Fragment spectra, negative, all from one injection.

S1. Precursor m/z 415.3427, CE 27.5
415.343  100 = C24H47O5- (precursor), 339.326  1, 279.233  2, 75.009  23 = C2H3O3-, 72.993  30 = C2HO3-, 59.014  3 = C2H3O2-
Result: Ion formula C24H47O5-; adduct and structure open. Class: Fatty Acyls.

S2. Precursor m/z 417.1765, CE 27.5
417.176  22 = C19H29O10- (precursor), 285.134  6 = C14H21O6-, 243.124  26, 183.102  7 = C10H15O3-, 173.045  100 = C7H9O5-, 155.035  6 = C7H7O4-, 139.113  7 = C9H15O-, 137.024  6 = C7H5O3-, 93.035  30 = C6H5O-, 59.014  16 = C2H3O2-
Result: Ion formula C19H29O10-; adduct and structure open.

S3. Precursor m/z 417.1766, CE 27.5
417.175  100 = C19H29O10- (precursor), 285.135  64 = C14H21O6-, 173.045  23 = C7H9O5-, 149.046  28 = C5H9O5-, 123.082  27 = C8H11O-, 111.045  11 = C6H7O2-, 93.035  62 = C6H5O-, 89.025  12 = C3H5O3-, 87.009  17 = C3H3O3-, 59.014  65 = C2H3O2-
Result: Likely formula C19H30O10 ([M-H]-, ion C19H29O10-).

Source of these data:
Organism listed for the study: Helianthus annuus
Acquired on: Q Exactive
Study: Reference metabolome of Helianthus annuus, several tissues, redundant spectra removed
